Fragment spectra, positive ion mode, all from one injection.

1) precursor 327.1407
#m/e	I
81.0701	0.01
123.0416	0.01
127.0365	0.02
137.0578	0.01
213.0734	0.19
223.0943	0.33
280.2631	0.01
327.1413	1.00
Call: C14H24NaO7+; most likely C14H24O7 as [M+Na]+. No structure assigned. Observed at 9.9 min.
Possible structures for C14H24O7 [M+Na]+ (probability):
- 0.35 CCOC(=O)CC(C)OC(=O)CC(C)OC(=O)CC(C)O
- 0.65 not listed
Annotated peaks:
- 127.0365 C4H8NaO3+
- 137.0578 C6H10NaO2+
- 213.0734 C8H14NaO5+
- 223.0943 C10H16NaO4+
- 327.1413 C14H24NaO7+ precursor

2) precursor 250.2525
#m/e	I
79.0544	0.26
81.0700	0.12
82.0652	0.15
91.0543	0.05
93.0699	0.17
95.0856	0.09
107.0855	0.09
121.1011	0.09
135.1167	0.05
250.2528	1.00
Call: Ion formula C17H32N+; adduct and structure open. Observed at 9.9 min.
Annotated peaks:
- 79.0544 C6H7+
- 81.0700 C6H9+
- 82.0652 C5H8N+
- 91.0543 C7H7+
- 93.0699 C7H9+
- 95.0856 C7H11+
- 107.0855 C8H11+
- 121.1011 C9H13+
- 135.1167 C10H15+
- 250.2528 C17H32N+ precursor

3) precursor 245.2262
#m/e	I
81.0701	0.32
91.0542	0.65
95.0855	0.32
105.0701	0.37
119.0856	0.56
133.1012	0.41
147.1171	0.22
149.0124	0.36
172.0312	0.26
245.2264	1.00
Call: Ion formula C18H29+; adduct and structure open. Observed at 9.9 min.
Annotated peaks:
- 81.0701 C6H9+
- 91.0542 C7H7+
- 95.0855 C7H11+
- 105.0701 C8H9+
- 119.0856 C9H11+
- 133.1012 C10H13+
- 147.1171 C11H15+ loss of C7H14
- 245.2264 C18H29+ precursor

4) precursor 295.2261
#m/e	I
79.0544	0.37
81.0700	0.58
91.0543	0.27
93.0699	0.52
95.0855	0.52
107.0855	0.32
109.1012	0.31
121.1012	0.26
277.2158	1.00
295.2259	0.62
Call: Ion formula C18H31O3+; adduct and structure open. Observed at 9.9 min.
Annotated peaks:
- 79.0544 C6H7+
- 81.0700 C6H9+
- 91.0543 C7H7+
- 93.0699 C7H9+
- 95.0855 C7H11+
- 107.0855 C8H11+
- 109.1012 C8H13+
- 121.1012 C9H13+
- 277.2158 C18H29O2+ loss of H2O
- 295.2259 C18H31O3+ precursor

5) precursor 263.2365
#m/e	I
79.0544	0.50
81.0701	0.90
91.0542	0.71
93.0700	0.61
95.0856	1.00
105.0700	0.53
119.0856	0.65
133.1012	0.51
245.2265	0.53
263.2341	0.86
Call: Unassigned. Observed at 9.9 min.

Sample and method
Organism: Solanum lycopersicum
MS platform: Q Exactive
Study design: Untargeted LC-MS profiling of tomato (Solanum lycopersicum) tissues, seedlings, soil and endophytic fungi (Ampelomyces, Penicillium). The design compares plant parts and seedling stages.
Run details: time: 3 days post planting; method: Scherzo column, positive ESI, Q Exactive; extract: methanol-water (1:1); material: Seedling
Title: Tomato Endophyte Positive Mode
Tags: Tomato, Endophyte
